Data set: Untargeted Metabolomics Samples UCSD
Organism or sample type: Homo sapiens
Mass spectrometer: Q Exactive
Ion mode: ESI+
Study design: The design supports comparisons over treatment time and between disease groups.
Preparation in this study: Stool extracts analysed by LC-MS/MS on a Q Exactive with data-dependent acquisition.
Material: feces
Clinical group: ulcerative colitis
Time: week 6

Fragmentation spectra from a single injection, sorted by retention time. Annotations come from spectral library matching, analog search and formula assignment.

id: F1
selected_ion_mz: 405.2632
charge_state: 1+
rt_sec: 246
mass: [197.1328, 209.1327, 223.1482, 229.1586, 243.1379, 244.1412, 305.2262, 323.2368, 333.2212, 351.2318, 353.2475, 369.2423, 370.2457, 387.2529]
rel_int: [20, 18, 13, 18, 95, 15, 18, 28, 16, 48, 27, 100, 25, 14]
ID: The ion is C24H37O5+.
Assigned peaks: 387.2529 C24H35O4+ (H2O lost) | 369.2423 C24H33O3+ (2 H2O lost) | 351.2318 C24H31O2+ (3 H2O lost) | 333.2212 C24H29O+ (H8O4 lost) | 323.2368 C23H31O+ (CH6O4 lost) | 305.2262 C23H29+ | 243.1379 C16H19O2+ | 229.1586 C16H21O+ | 209.1327 C16H17+ | 197.1328 C15H17+

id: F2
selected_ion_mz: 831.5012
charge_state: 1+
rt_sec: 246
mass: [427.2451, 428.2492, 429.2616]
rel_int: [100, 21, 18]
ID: The ion is C48H72NaO10+.
Assigned peaks: 429.2616 C24H38NaO5+ | 427.2451 C24H36NaO5+

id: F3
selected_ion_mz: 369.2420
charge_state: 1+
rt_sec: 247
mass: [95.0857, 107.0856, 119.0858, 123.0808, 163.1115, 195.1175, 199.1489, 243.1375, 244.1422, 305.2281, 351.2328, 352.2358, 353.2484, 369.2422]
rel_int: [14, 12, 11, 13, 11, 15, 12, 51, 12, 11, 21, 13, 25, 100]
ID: The ion is C24H33O3+.
Assigned peaks: 369.2422 precursor | 351.2328 C24H31O2+ (H2O lost) | 243.1375 C16H19O2+ | 199.1489 C15H19+ | 195.1175 C15H15+ | 163.1115 C11H15O+ | 123.0808 C8H11O+ | 119.0858 C9H11+ | 107.0856 C8H11+ | 95.0857 C7H11+

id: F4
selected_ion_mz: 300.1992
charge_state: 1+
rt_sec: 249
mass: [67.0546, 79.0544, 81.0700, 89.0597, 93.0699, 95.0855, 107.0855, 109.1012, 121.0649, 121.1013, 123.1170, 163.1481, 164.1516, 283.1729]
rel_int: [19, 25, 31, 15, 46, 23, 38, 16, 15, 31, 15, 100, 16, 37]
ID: The ion is C16H30NO2S+.
Assigned peaks: 283.1729 C16H27O2S+ (NH3 lost) | 163.1481 C12H19+ | 123.1170 C9H15+ | 121.1013 C9H13+ | 121.0649 C8H9O+ | 109.1012 C8H13+ | 107.0855 C8H11+ | 95.0855 C7H11+ | 93.0699 C7H9+ | 81.0700 C6H9+ | 79.0544 C6H7+ | 67.0546 C5H7+

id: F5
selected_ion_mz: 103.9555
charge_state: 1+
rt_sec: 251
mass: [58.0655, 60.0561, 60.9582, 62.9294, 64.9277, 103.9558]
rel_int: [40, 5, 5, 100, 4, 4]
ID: Unknown.

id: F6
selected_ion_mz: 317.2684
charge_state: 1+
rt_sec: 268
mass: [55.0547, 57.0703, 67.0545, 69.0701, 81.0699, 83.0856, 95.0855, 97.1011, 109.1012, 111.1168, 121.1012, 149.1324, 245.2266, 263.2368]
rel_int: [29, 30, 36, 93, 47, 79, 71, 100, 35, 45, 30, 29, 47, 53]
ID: Ion C18H37O4+, likely [M+H]+ of C18H36O4; structure open.
Assigned peaks: 263.2368 C18H31O+ (3 H2O lost) | 245.2266 C18H29+ (H8O4 lost) | 149.1324 C11H17+ | 121.1012 C9H13+ | 111.1168 C8H15+ | 109.1012 C8H13+ | 97.1011 C7H13+ | 95.0855 C7H11+ | 83.0856 C6H11+ | 81.0699 C6H9+ | 69.0701 C5H9+ | 67.0545 C5H7+ | 57.0703 C4H9+ | 55.0547 C4H7+

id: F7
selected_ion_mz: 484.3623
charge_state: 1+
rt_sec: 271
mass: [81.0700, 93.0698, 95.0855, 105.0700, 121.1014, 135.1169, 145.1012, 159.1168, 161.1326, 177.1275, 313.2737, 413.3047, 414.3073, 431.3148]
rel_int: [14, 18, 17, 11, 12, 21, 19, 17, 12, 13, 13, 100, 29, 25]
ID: Ion C27H50NO6+, likely [M+NH4]+ of C27H46O6; structure open.
Chance of each structure for C27H46O6 [M+NH4]+: CC(CCC(O)C(C)C(=O)O)C1CCC2C3C(O)CC4CC(O)CCC4(C)C3CC(O)C12C: 0.13 | CC(CCCC(C)(O)C(=O)O)C1CCC2C3C(O)CC4CC(O)CCC4(C)C3CC(O)C12C: 0.11 | CC(CCC(O)C(C)C(=O)O)C1C(O)CC2C3C(O)CC4CC(O)CCC4(C)C3CCC21C: 0.03 | other: 0.73
Assigned peaks: 431.3148 C27H43O4+ (2 H2O + NH3 lost) | 413.3047 C27H41O3+ (H9NO3 lost) | 313.2737 C19H37O3+ | 177.1275 C12H17O+ | 161.1326 C12H17+ | 159.1168 C12H15+ | 145.1012 C11H13+ | 135.1169 C10H15+ | 121.1014 C9H13+ | 105.0700 C8H9+ | 95.0855 C7H11+ | 93.0698 C7H9+ | 81.0700 C6H9+

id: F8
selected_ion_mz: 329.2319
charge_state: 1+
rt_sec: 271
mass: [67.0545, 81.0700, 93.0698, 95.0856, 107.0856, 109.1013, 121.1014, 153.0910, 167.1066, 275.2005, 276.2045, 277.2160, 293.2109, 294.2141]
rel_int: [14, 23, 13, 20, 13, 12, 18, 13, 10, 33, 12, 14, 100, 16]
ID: The ion is C18H33O5+. Likely class: Fatty Acyls.
Assigned peaks: 293.2109 C18H29O3+ (2 H2O lost) | 275.2005 C18H27O2+ (3 H2O lost) | 167.1066 C10H15O2+ | 153.0910 C9H13O2+ | 121.1014 C9H13+ | 109.1013 C8H13+ | 107.0856 C8H11+ | 95.0856 C7H11+ | 93.0698 C7H9+ | 81.0700 C6H9+ | 67.0545 C5H7+

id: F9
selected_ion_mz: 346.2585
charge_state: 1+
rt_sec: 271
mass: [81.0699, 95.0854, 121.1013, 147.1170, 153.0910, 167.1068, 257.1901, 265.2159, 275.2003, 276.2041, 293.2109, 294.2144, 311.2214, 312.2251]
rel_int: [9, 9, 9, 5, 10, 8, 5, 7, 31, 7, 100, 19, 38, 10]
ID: Ion C18H36NO5+, likely [M+NH4]+ of C18H32O5; structure open. Likely class: Fatty Acyls.
Assigned peaks: 311.2214 C18H31O4+ (H2O + NH3 lost) | 293.2109 C18H29O3+ (2 H2O + NH3 lost) | 275.2003 C18H27O2+ (H9NO3 lost) | 265.2159 C17H29O2+ (CH7NO3 lost) | 257.1901 C18H25O+ (H11NO4 lost) | 167.1068 C10H15O2+ | 153.0910 C9H13O2+ | 147.1170 C11H15+ | 121.1013 C9H13+ | 95.0854 C7H11+ | 81.0699 C6H9+

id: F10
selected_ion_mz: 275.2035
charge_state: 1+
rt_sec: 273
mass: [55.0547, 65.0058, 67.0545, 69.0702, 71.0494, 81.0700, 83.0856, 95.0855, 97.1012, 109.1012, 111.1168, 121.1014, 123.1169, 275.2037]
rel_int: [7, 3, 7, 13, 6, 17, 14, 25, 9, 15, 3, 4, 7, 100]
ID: Precursor ion composition C15H31O2S+; no structure assigned.
Assigned peaks: 275.2037 precursor | 123.1169 C9H15+ | 121.1014 C9H13+ | 111.1168 C8H15+ | 109.1012 C8H13+ | 97.1012 C7H13+ | 95.0855 C7H11+ | 83.0856 C6H11+ | 81.0700 C6H9+ | 71.0494 C4H7O+ | 69.0702 C5H9+ | 67.0545 C5H7+ | 65.0058 CH5OS+ | 55.0547 C4H7+

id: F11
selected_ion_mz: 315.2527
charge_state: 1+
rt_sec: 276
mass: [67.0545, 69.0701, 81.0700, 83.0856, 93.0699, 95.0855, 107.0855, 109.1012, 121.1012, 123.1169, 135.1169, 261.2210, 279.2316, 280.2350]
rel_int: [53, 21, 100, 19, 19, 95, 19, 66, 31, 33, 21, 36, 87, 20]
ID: Ion C18H35O4+, likely [M+H]+ of C18H34O4; structure open.
Chance of each structure for C18H34O4 [M+H]+: 18-hydroxy-(9,10)-epoxy-octadecanoate, O=C(O)CCCCCCCC1OC1CCCCCCCCO: 0.10 | other: 0.90
Assigned peaks: 279.2316 C18H31O2+ (2 H2O lost) | 261.2210 C18H29O+ (3 H2O lost) | 135.1169 C10H15+ | 123.1169 C9H15+ | 121.1012 C9H13+ | 109.1012 C8H13+ | 107.0855 C8H11+ | 95.0855 C7H11+ | 93.0699 C7H9+ | 83.0856 C6H11+ | 81.0700 C6H9+ | 69.0701 C5H9+ | 67.0545 C5H7+

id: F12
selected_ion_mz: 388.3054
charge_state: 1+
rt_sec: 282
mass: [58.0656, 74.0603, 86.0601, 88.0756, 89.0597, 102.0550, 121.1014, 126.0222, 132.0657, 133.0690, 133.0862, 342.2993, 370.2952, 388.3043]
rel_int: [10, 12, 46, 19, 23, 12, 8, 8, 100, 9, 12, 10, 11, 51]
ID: Ion C21H42NO5+, likely [M+H]+ of C21H41NO5; structure open.
Assigned peaks: 388.3043 precursor | 370.2952 C21H40NO4+ (H2O lost) | 132.0657 C5H10NO3+ | 121.1014 C9H13+ | 102.0550 C4H8NO2+ | 88.0756 C4H10NO+ | 86.0601 C4H8NO+ | 74.0603 C3H8NO+ | 58.0656 C3H8N+

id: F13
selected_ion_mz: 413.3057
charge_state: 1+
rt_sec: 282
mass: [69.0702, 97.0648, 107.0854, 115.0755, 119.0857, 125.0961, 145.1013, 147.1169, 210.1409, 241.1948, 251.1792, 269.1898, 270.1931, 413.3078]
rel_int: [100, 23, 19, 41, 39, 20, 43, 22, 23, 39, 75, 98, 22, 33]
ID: The ion is C27H41O3+.
Assigned peaks: 413.3078 precursor | 269.1898 C19H25O+ | 251.1792 C19H23+ | 241.1948 C18H25+ | 210.1409 C16H18+• | 147.1169 C11H15+ | 145.1013 C11H13+ | 125.0961 C8H13O+ | 119.0857 C9H11+ | 115.0755 C6H11O2+ | 107.0854 C8H11+ | 97.0648 C6H9O+ | 69.0702 C5H9+

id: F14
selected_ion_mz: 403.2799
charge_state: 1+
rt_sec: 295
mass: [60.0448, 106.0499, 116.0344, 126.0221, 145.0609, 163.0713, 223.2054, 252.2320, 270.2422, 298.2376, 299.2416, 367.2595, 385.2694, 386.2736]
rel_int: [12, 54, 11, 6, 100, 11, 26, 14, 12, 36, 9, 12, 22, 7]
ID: Ion C20H39N2O6+, likely [M+H]+ of C20H38N2O6; structure open. Likely class: Carboxylic acids and derivatives.
Chance of each structure for C20H38N2O6 [M+H]+: CC(C)CCCCCCCCCC(O)CC(=O)NCC(=O)NC(CO)C(=O)O (in silico): 0.12 | CCCCCCCCCCCCC(O)CC(=O)NCC(=O)NC(CO)C(=O)O (in silico): 0.06 | other: 0.82
Assigned peaks: 385.2694 C20H37N2O5+ (H2O lost) | 367.2595 C20H35N2O4+ (2 H2O lost) | 298.2376 C17H32NO3+ | 270.2422 C16H32NO2+ | 252.2320 C16H30NO+ | 223.2054 C15H27O+ | 163.0713 C5H11N2O4+ | 145.0609 C5H9N2O3+ | 116.0344 C4H6NO3+ | 106.0499 C3H8NO3+ | 60.0448 C2H6NO+

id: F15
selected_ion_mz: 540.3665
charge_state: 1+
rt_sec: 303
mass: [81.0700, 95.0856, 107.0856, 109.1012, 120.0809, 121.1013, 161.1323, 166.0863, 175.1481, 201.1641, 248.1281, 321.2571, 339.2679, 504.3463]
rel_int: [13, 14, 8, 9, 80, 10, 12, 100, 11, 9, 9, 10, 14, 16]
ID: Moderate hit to Phenylalanine conjugated chenodeoxycholic acid, CC(CCC(=O)NC(Cc1ccccc1)C(=O)O)C1CCC2C3C(O)CC4CC(O)CCC4(C)C3CCC12C; C33H49NO5 as [M+H]+. The formula is firmer than the structure. The isomer Phe-HDCA (CC(CCC(=O)NC(Cc1ccccc1)C(=O)O)C1CCC2C3CC(O)C4CC(O)CCC4(C)C3CCC12C) fits about as well.
Assigned peaks: 504.3463 C33H46NO3+ (2 H2O lost) | 339.2679 C24H35O+ | 321.2571 C24H33+ | 248.1281 C14H18NO3+ | 201.1641 C15H21+ | 175.1481 C13H19+ | 166.0863 C9H12NO2+ | 161.1323 C12H17+ | 121.1013 C9H13+ | 120.0809 C8H10N+ | 109.1012 C8H13+ | 107.0856 C8H11+ | 95.0856 C7H11+ | 81.0700 C6H9+

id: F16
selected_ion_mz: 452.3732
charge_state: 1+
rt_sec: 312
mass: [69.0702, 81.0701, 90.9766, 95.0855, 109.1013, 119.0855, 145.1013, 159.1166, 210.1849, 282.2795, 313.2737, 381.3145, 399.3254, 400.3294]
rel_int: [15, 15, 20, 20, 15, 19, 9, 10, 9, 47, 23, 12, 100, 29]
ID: The ion is C27H50NO4+.
Assigned peaks: 399.3254 C27H43O2+ (2 H2O + NH3 lost) | 381.3145 C27H41O+ (H9NO3 lost) | 313.2737 C19H37O3+ | 282.2795 C18H36NO+ | 210.1849 C13H24NO+ | 159.1166 C12H15+ | 145.1013 C11H13+ | 119.0855 C9H11+ | 109.1013 C8H13+ | 95.0855 C7H11+ | 81.0701 C6H9+ | 69.0702 C5H9+

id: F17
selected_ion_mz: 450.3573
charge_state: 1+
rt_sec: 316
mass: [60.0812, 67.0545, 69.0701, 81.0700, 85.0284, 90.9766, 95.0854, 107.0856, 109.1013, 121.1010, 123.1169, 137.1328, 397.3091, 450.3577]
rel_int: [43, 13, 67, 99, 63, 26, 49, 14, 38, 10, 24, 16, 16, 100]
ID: The ion is C27H48NO4+.
Assigned peaks: 450.3577 precursor | 397.3091 C27H41O2+ (2 H2O + NH3 lost) | 137.1328 C10H17+ | 123.1169 C9H15+ | 121.1010 C9H13+ | 109.1013 C8H13+ | 107.0856 C8H11+ | 95.0854 C7H11+ | 85.0284 C4H5O2+ | 81.0700 C6H9+ | 69.0701 C5H9+ | 67.0545 C5H7+ | 60.0812 C3H10N+

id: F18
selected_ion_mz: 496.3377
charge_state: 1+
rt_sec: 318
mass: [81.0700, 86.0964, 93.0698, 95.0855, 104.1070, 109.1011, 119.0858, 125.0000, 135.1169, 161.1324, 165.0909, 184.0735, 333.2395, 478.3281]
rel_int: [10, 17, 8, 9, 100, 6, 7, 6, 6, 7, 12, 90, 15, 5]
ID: The ion is C24H51NO7P+.
Assigned peaks: 478.3281 C24H49NO6P+ (H2O lost) | 184.0735 C5H15NO4P+ | 165.0909 C10H13O2+ | 161.1324 C12H17+ | 135.1169 C10H15+ | 125.0000 C2H6O4P+ | 119.0858 C9H11+ | 109.1011 C8H13+ | 104.1070 C5H14NO+ | 95.0855 C7H11+ | 93.0698 C7H9+ | 86.0964 C5H12N+ | 81.0700 C6H9+

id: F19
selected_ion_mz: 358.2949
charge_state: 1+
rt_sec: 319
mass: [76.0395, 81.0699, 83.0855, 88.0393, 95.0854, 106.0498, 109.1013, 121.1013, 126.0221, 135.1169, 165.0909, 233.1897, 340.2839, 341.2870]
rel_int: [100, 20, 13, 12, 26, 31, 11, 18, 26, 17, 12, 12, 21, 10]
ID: The ion is C20H40NO4+.
Assigned peaks: 340.2839 C20H38NO3+ (H2O lost) | 165.0909 C10H13O2+ | 135.1169 C10H15+ | 121.1013 C9H13+ | 109.1013 C8H13+ | 106.0498 C3H8NO3+ | 95.0854 C7H11+ | 88.0393 C3H6NO2+ | 83.0855 C6H11+ | 81.0699 C6H9+ | 76.0395 C2H6NO2+

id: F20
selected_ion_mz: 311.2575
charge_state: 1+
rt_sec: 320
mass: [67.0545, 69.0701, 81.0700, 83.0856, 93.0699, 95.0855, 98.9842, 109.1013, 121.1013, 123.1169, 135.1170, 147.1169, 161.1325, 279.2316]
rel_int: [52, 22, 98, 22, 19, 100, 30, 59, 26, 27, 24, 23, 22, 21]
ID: The ion is C19H35O3+.
Assigned peaks: 279.2316 C18H31O2+ (CH4O lost) | 161.1325 C12H17+ | 147.1169 C11H15+ | 135.1170 C10H15+ | 123.1169 C9H15+ | 121.1013 C9H13+ | 109.1013 C8H13+ | 95.0855 C7H11+ | 93.0699 C7H9+ | 83.0856 C6H11+ | 81.0700 C6H9+ | 69.0701 C5H9+ | 67.0545 C5H7+

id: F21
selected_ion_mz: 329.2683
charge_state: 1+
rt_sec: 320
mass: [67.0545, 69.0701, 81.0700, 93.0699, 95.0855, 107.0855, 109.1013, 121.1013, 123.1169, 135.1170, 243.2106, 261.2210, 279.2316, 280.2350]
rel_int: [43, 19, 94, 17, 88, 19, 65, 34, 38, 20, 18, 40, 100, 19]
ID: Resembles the [M+H-H2O]+ spectrum of FA 18:1;O methyl ester (m/z 295.2632); the precursor differs by +H2O2. Ion formula C19H37O4+. The formula is firmer than the structure.
Assigned peaks: 279.2316 C18H31O2+ (CH6O2 lost) | 135.1170 C10H15+ | 123.1169 C9H15+ | 121.1013 C9H13+ | 109.1013 C8H13+ | 107.0855 C8H11+ | 95.0855 C7H11+ | 93.0699 C7H9+ | 81.0700 C6H9+ | 69.0701 C5H9+ | 67.0545 C5H7+

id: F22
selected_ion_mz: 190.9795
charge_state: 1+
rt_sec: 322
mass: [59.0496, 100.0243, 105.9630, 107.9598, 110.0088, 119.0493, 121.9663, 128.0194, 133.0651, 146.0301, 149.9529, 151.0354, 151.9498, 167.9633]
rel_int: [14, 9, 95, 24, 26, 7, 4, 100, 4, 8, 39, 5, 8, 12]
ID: No confident match or formula.

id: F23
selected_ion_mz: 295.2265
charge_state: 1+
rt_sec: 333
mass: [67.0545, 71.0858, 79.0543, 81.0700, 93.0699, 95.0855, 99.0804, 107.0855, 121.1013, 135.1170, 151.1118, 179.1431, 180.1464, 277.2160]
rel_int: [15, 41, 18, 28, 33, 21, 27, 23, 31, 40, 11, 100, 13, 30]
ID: [M+H]+ of FA 18:3;O, C18H30O3; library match, given at the level the spectrum supports. Only the carbons, unsaturation and extra oxygens of the chain are known.
Assigned peaks: 277.2160 C18H29O2+ (H2O lost) | 179.1431 C12H19O+ | 151.1118 C10H15O+ | 135.1170 C10H15+ | 121.1013 C9H13+ | 107.0855 C8H11+ | 99.0804 C6H11O+ | 95.0855 C7H11+ | 93.0699 C7H9+ | 81.0700 C6H9+ | 79.0543 C6H7+ | 71.0858 C5H11+ | 67.0545 C5H7+

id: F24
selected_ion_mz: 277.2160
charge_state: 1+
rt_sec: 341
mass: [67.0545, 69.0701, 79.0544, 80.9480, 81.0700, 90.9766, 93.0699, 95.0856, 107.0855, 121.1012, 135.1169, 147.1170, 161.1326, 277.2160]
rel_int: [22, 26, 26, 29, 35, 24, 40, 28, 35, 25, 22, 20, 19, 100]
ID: The ion is C18H29O2+.
Assigned peaks: 277.2160 precursor | 161.1326 C12H17+ | 147.1170 C11H15+ | 135.1169 C10H15+ | 121.1012 C9H13+ | 107.0855 C8H11+ | 95.0856 C7H11+ | 93.0699 C7H9+ | 81.0700 C6H9+ | 79.0544 C6H7+ | 69.0701 C5H9+ | 67.0545 C5H7+

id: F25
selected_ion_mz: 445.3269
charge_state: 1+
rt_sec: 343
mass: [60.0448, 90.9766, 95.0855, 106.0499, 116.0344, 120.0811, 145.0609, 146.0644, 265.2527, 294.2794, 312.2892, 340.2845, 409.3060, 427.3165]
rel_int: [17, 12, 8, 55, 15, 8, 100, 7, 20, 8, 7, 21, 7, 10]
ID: Ion C23H45N2O6+, likely [M+H]+ of C23H44N2O6; structure open.
Chance of each structure for C23H44N2O6 [M+H]+: CCCCCCCCCCCCCCCC(O)CC(=O)NCC(=O)NC(CO)C(=O)O (in silico): 0.21 | other: 0.79
Assigned peaks: 427.3165 C23H43N2O5+ (H2O lost) | 409.3060 C23H41N2O4+ (2 H2O lost) | 340.2845 C20H38NO3+ | 312.2892 C19H38NO2+ | 294.2794 C19H36NO+ | 265.2527 C18H33O+ | 145.0609 C5H9N2O3+ | 120.0811 C8H10N+ | 116.0344 C4H6NO3+ | 106.0499 C3H8NO3+ | 95.0855 C7H11+ | 60.0448 C2H6NO+

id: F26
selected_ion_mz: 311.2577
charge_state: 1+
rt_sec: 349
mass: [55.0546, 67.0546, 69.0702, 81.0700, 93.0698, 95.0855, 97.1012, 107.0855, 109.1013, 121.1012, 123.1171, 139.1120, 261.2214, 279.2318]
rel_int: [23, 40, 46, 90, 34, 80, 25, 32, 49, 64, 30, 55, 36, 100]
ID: The ion is C19H35O3+.
Assigned peaks: 279.2318 C18H31O2+ (CH4O lost) | 261.2214 C18H29O+ (CH6O2 lost) | 139.1120 C9H15O+ | 123.1171 C9H15+ | 121.1012 C9H13+ | 109.1013 C8H13+ | 107.0855 C8H11+ | 97.1012 C7H13+ | 95.0855 C7H11+ | 93.0698 C7H9+ | 81.0700 C6H9+ | 69.0702 C5H9+ | 67.0546 C5H7+ | 55.0546 C4H7+

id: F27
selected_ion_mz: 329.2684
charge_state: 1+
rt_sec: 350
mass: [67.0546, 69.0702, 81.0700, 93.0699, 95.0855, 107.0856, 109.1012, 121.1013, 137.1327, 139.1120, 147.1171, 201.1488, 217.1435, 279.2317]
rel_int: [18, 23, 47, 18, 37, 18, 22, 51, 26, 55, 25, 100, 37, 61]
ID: Ion C19H37O4+, likely [M+H]+ of C19H36O4; structure open.
Assigned peaks: 279.2317 C18H31O2+ (CH6O2 lost) | 217.1435 C11H21O4+ | 201.1488 C11H21O3+ | 147.1171 C11H15+ | 139.1120 C9H15O+ | 137.1327 C10H17+ | 121.1013 C9H13+ | 109.1012 C8H13+ | 107.0856 C8H11+ | 95.0855 C7H11+ | 93.0699 C7H9+ | 81.0700 C6H9+ | 69.0702 C5H9+ | 67.0546 C5H7+

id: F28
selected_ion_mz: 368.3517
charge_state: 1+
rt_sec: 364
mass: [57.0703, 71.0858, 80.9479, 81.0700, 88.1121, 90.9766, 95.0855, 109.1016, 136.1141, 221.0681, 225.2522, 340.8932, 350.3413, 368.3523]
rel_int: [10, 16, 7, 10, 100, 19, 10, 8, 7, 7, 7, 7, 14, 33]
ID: The ion is C23H46NO2+. Likely class: Fatty Acyls.
Assigned peaks: 368.3523 precursor | 350.3413 C23H44NO+ (H2O lost) | 109.1016 C8H13+ | 95.0855 C7H11+ | 88.1121 C5H14N+ | 81.0700 C6H9+ | 71.0858 C5H11+ | 57.0703 C4H9+

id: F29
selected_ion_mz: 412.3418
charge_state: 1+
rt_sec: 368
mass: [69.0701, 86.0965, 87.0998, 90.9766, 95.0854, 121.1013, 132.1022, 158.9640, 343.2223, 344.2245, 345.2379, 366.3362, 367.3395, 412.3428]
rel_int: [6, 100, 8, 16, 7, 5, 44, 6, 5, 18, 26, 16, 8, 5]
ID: The ion is C24H46NO4+.
Assigned peaks: 412.3428 precursor | 366.3362 C23H44NO2+ (CH2O2 lost) | 132.1022 C6H14NO2+ | 121.1013 C9H13+ | 95.0854 C7H11+ | 86.0965 C5H12N+ | 69.0701 C5H9+

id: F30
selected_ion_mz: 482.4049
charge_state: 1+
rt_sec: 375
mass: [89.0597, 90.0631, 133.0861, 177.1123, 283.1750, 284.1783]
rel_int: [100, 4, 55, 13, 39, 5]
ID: Ion C25H56NO7+, likely [M+NH4]+ of C25H52O7; structure open.
Chance of each structure for C25H52O7 [M+NH4]+: CCCCCCCCCCCCCOCCOCCOCCOCCOCCOCCO: 0.28 | CCCCCCCCCCCC(C)OCCOCCOCCOCCOCCOCCO (in silico): 0.06 | other: 0.66
Assigned peaks: 283.1750 C12H27O7+

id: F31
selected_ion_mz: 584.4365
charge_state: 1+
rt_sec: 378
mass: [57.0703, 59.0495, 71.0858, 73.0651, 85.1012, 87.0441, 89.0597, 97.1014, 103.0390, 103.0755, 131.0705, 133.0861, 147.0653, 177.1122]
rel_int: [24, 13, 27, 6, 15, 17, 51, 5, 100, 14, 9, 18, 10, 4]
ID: Ion C29H62NO10+, likely [M+NH4]+ of C29H58O10; structure open.
Chance of each structure for C29H58O10 [M+NH4]+: CCCCCCCCCCCCCOCCOCCOCCOCCOCCOCCOCCOCC(=O)O: 0.50 | other: 0.50
Assigned peaks: 177.1122 C8H17O4+ | 147.0653 C6H11O4+ | 133.0861 C6H13O3+ | 131.0705 C6H11O3+ | 103.0755 C5H11O2+ | 103.0390 C4H7O3+ | 97.1014 C7H13+ | 89.0597 C4H9O2+ | 87.0441 C4H7O2+ | 85.1012 C6H13+ | 73.0651 C4H9O+ | 71.0858 C5H11+ | 59.0495 C3H7O+ | 57.0703 C4H9+

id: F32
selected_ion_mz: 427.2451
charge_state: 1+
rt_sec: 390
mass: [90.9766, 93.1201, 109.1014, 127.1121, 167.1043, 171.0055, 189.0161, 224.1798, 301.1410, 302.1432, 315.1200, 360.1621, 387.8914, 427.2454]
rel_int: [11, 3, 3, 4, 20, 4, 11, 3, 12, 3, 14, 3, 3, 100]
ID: Ion C24H36NaO5+, likely [M+Na]+ of C24H36O5; structure open. Likely class: Benzene and substituted derivatives.
Chance of each structure for C24H36O5 [M+Na]+: CCCCC(CC)COC(=O)c1ccccc1C(=O)OCC(CC)CCC(C)=O (in silico): 0.08 | 2-O-octanoyl 1-O-octyl benzene-1,2-dicarboxylate, CCCCCCCCOC(=O)c1ccccc1C(=O)OC(=O)CCCCCCC: 0.05 | other: 0.87
Assigned peaks: 427.2454 precursor | 315.1200 C16H20NaO5+ | 301.1410 C16H22NaO4+ | 189.0161 C8H6NaO4+ | 167.1043 C8H16NaO2+ | 127.1121 C8H15O+ | 109.1014 C8H13+

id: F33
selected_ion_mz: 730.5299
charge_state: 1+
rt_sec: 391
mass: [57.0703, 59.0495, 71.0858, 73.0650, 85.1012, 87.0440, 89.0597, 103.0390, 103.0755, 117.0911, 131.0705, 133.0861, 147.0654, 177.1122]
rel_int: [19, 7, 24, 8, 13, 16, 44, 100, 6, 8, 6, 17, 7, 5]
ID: Ion C36H76NO13+, likely [M+NH4]+ of C36H72O13; structure open.
Chance of each structure for C36H72O13 [M+NH4]+: CCCCCCCCCCCCCCOCCOCCOCCOCCOCCOCCOCCOCCOCCOCCOCC(=O)O: 0.30 | CCCCCCCCCCOCCOCCOCCOCCOCCOCCOCCOCCOCCOCCOCC(=O)OC(C)(C)C: 0.14 | other: 0.56
Assigned peaks: 177.1122 C8H17O4+ | 147.0654 C6H11O4+ | 133.0861 C6H13O3+ | 131.0705 C6H11O3+ | 117.0911 C6H13O2+ | 103.0755 C5H11O2+ | 103.0390 C4H7O3+ | 89.0597 C4H9O2+ | 87.0440 C4H7O2+ | 85.1012 C6H13+ | 73.0650 C4H9O+ | 71.0858 C5H11+ | 59.0495 C3H7O+ | 57.0703 C4H9+
